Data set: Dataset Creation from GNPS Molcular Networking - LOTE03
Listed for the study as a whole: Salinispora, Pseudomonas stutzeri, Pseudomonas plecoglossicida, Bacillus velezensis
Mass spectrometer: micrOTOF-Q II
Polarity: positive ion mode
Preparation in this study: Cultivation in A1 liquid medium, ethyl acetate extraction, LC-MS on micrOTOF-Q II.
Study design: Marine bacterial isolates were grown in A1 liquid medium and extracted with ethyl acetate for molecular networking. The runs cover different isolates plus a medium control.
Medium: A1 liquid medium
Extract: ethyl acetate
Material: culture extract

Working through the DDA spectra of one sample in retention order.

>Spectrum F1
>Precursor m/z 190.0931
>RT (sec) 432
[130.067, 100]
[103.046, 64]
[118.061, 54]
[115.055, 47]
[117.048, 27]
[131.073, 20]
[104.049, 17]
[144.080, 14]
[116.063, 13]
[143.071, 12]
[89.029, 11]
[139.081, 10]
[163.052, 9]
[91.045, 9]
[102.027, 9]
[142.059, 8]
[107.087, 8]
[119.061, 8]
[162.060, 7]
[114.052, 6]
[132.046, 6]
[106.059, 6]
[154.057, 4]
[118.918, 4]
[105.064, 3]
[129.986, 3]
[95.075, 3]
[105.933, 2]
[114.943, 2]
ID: Not annotated.

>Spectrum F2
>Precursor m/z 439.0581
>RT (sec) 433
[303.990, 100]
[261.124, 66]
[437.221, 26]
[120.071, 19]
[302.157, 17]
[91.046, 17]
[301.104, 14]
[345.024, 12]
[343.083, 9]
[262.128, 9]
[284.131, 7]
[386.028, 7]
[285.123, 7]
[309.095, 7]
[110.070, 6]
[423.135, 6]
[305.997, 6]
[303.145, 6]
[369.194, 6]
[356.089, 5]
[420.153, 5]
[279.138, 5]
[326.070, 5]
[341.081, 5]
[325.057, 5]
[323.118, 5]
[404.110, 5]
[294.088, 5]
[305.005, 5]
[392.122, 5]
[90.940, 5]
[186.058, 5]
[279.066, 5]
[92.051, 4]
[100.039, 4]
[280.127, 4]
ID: No annotation.

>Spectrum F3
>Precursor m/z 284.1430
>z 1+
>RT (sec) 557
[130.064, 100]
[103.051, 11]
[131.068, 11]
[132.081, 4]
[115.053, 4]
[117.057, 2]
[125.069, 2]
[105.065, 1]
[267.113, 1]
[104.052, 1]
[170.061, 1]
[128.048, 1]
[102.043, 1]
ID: cyclo(L-Trp-L-Pro), O=C1NC(Cc2c[nH]c3ccccc23)C(=O)N2CCCC12 or a close isomer (C16H17N3O2, [M+H]+). Class: Carboxylic acids and derivatives.
Structure candidates for C16H17N3O2 [M+H]+, most likely first: cyclo(L-Trp-L-Pro), O=C1NC(Cc2c[nH]c3ccccc23)C(=O)N2CCCC12 0.96; not listed 0.04

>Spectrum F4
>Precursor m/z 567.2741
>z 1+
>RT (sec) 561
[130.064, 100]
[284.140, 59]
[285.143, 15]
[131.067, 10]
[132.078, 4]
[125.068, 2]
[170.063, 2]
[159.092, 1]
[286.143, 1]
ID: The ion is C32H35N6O4+. Class: Carboxylic acids and derivatives.

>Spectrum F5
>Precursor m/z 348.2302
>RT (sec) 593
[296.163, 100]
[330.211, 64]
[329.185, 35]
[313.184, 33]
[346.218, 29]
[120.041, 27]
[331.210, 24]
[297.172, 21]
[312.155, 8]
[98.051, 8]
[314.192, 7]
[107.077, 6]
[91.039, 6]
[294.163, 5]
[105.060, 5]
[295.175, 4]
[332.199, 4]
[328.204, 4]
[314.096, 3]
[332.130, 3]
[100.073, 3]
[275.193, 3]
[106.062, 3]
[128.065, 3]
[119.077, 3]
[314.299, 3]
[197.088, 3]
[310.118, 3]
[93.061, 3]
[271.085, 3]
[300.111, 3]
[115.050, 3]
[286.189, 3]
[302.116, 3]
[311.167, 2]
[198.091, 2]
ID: No annotation.

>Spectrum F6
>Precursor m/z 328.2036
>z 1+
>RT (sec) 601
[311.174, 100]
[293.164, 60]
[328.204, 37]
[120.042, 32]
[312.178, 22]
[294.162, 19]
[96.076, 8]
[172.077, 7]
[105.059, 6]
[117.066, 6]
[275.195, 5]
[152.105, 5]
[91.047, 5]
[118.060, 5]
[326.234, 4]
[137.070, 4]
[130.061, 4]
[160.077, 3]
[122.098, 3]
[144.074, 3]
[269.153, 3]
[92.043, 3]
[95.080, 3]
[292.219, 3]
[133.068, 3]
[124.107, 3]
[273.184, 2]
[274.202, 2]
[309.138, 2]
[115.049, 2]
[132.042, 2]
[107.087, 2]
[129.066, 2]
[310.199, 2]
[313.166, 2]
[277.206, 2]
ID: The ion is C19H26N3O2+.

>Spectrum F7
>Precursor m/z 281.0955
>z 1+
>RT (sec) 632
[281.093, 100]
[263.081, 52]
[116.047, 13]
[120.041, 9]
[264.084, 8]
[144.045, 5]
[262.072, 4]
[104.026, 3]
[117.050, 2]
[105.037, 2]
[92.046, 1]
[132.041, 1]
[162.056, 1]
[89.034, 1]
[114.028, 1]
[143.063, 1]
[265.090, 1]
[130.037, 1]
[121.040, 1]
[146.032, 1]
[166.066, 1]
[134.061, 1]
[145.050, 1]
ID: Ion C16H13N2O3+, likely [M+H]+ of C16H12N2O3; structure open.

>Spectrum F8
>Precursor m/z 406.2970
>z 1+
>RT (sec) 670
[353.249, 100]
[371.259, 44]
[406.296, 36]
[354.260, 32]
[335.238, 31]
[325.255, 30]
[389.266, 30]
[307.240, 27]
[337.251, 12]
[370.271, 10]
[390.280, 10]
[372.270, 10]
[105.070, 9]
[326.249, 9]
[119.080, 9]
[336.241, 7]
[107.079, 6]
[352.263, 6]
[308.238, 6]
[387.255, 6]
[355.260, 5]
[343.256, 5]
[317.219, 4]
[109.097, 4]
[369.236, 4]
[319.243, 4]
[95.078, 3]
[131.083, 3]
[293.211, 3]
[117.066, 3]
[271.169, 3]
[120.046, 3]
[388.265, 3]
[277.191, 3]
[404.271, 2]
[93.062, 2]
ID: The ion is C24H40NO4+. Class: Steroids and steroid derivatives.

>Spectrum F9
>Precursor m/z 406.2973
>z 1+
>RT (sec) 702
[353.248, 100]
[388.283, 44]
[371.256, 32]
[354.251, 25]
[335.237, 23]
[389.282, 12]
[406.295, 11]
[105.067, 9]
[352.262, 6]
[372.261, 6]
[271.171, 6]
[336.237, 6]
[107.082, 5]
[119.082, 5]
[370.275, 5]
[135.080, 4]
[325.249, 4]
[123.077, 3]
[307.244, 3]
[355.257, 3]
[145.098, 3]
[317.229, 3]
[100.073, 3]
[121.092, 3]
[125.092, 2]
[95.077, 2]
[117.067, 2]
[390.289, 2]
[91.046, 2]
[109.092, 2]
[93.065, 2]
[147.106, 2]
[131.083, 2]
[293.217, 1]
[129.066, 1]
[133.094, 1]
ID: The ion is C24H40NO4+. Class: Steroids and steroid derivatives.
Structure candidates, most likely first: CC(CCC(N)=O)C1CCC2C3C(O)CC4CC(O)CCC4(C)C3CC(=O)C12C as [M+H]+ 0.18; CC(CCC(=O)O)C1CCC2C3C(O)CC4CC(N)CCC4(C)C3CC(=O)C12C as [M+H]+ 0.11; 3,12-Diketocholanic acid, CC(CCC(=O)O)C1CCC2C3CCC4CC(=O)CCC4(C)C3CC(=O)C12C as [M+NH4]+ 0.04; not listed 0.67

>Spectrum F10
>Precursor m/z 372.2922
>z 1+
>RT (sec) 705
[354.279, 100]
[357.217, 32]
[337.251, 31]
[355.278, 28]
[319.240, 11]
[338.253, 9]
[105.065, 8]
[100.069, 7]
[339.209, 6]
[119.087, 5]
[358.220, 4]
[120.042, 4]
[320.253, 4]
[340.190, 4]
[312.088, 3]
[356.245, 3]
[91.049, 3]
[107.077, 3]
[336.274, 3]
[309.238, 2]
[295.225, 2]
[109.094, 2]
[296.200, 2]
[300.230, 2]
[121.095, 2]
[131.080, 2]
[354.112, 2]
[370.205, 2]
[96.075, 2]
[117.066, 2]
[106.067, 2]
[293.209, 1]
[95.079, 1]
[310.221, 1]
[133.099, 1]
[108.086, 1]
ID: The ion is C24H38NO2+. Class: Steroids and steroid derivatives.
Structure candidates, most likely first: CC(CCC(N)=O)C1CCC2C3C(O)CC4CC(O)CCC4(C)C3CC(O)C12C as [M+H-2H2O]+ 0.12; CC(CCC(N)=O)C1CCC2=C3CCC4CC(O)CCC4(C)C3CC(O)C21C as [M+H-H2O]+ 0.12; CC(CCC(N)=O)C1CCC2C3C(=O)CC4CC(O)CCC4(C)C3CCC12C as [M+H-H2O]+ 0.07; not listed 0.69

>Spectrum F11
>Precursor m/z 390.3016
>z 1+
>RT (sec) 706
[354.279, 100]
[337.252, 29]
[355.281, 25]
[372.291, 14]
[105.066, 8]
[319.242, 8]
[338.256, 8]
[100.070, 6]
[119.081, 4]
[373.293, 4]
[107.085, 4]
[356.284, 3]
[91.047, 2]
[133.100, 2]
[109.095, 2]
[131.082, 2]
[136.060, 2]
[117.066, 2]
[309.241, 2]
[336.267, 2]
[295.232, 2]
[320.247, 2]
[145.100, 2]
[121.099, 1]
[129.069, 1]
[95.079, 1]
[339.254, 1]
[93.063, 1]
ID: The ion is C24H40NO3+. Class: Steroids and steroid derivatives.
Structure candidates, most likely first: CC(CCC(N)=O)C1CCC2C3C(O)CC4CC(O)CCC4(C)C3CC(O)C12C as [M+H-H2O]+ 0.23; CC(CCC(N)=O)C1CCC2C3C(=O)CC4CC(O)CCC4(C)C3CCC12C as [M+H]+ 0.13; CC(CCC(N)=O)C1CCC2C3C=CC4CC(O)CCC4(C)C3CC(O)C12C as [M+H]+ (in silico) 0.04; not listed 0.60

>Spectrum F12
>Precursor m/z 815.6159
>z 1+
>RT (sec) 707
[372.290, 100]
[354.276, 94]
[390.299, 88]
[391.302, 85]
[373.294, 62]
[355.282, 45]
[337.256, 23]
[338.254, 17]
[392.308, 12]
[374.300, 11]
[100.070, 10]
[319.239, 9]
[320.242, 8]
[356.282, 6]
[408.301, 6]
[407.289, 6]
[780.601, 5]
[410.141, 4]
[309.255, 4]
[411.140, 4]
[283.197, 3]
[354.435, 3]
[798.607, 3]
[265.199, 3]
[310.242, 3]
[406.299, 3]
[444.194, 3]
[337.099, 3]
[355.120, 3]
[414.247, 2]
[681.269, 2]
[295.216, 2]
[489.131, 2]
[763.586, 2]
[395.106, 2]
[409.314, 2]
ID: The ion is C48H83N2O8+.

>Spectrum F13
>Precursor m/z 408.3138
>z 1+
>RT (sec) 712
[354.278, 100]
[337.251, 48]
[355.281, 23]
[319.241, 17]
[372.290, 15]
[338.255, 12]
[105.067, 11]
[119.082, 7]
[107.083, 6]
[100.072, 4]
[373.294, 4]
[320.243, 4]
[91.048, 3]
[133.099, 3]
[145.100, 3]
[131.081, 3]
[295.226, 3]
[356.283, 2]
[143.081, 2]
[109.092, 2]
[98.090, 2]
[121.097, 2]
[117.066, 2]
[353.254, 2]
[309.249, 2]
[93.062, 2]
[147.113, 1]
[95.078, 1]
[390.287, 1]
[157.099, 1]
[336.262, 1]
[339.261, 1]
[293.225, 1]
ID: Ion C24H42NO4+, likely [M+H]+ of C24H41NO4; structure open. Class: Steroids and steroid derivatives.
Structure candidates for C24H41NO4 [M+H]+, most likely first: CC(CCC(N)=O)C1CCC2C3C(O)CC4CC(O)CCC4(C)C3CC(O)C12C 0.10; CC(CCC(N)=O)C1CCC2C3C(O)C(O)C4CC(O)CCC4(C)C3CCC12C (in silico) 0.03; not listed 0.87

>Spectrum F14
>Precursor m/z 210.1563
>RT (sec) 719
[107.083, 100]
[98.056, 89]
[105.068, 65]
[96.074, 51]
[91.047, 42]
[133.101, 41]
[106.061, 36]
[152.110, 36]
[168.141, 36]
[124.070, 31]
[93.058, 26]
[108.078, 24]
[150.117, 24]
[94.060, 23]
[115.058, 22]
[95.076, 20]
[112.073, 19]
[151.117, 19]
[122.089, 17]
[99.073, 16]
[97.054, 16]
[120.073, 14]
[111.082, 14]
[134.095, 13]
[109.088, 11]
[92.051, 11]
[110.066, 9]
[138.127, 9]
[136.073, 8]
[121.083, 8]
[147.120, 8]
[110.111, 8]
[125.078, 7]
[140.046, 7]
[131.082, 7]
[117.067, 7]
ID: Unknown.

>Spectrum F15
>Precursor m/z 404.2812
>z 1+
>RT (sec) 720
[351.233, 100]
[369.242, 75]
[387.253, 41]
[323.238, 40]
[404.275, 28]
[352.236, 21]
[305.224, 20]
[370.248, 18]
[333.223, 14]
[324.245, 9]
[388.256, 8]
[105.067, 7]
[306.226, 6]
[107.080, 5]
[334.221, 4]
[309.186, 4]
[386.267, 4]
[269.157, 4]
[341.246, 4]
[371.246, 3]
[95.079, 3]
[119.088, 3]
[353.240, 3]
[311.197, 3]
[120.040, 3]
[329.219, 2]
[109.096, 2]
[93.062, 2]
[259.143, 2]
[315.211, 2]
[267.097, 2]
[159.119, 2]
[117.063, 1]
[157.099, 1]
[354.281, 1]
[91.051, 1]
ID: The ion is C24H38NO4+. Class: Steroids and steroid derivatives.
Structure candidates for C24H34O4 [M+NH4]+, most likely first: 3,12-Dioxo-5beta-chol-14-en-24-oic Acid, CC(CCC(=O)O)C1CC=C2C3CCC4CC(=O)CCC4(C)C3CC(=O)C21C 0.27; not listed 0.73

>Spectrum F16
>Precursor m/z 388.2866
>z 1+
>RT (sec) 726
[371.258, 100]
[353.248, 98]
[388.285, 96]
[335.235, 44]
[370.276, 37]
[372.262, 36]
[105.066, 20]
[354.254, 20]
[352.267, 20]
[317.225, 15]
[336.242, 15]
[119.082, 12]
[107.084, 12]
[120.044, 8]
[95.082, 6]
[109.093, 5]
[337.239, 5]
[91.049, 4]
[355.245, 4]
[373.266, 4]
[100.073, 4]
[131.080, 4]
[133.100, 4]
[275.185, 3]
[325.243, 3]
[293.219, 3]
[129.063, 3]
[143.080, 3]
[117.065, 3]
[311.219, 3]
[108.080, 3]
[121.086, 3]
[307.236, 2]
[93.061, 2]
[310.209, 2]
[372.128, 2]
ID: The ion is C24H38NO3+. Class: Steroids and steroid derivatives.

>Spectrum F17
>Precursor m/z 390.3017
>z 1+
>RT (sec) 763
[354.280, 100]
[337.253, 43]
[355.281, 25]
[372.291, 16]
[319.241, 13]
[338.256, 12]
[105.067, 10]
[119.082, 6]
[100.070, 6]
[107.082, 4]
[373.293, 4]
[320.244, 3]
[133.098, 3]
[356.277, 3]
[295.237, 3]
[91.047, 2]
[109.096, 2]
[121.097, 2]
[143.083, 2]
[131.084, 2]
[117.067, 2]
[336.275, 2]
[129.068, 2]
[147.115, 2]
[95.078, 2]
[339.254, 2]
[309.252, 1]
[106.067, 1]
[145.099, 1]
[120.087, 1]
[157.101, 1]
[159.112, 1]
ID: The ion is C24H40NO3+. Class: Steroids and steroid derivatives.
Structure candidates, most likely first: CC(CCC(N)=O)C1CCC2C3C(O)CC4CC(O)CCC4(C)C3CC(O)C12C as [M+H-H2O]+ 0.23; CC(CCC(N)=O)C1CCC2C3C(=O)CC4CC(O)CCC4(C)C3CCC12C as [M+H]+ 0.13; CC(CCC(N)=O)C1CCC2C3C=CC4CC(O)CCC4(C)C3CC(O)C12C as [M+H]+ (in silico) 0.04; not listed 0.60

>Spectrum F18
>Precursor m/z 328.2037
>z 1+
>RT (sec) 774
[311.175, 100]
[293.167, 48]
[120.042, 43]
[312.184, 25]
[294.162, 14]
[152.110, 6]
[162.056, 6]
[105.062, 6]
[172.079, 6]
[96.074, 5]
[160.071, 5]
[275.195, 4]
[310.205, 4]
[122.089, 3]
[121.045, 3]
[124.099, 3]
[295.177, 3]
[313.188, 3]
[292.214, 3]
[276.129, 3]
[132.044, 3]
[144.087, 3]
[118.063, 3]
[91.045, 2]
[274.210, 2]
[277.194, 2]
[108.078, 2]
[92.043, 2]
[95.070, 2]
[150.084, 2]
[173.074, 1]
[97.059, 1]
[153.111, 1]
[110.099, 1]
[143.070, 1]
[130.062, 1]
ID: The ion is C19H26N3O2+.
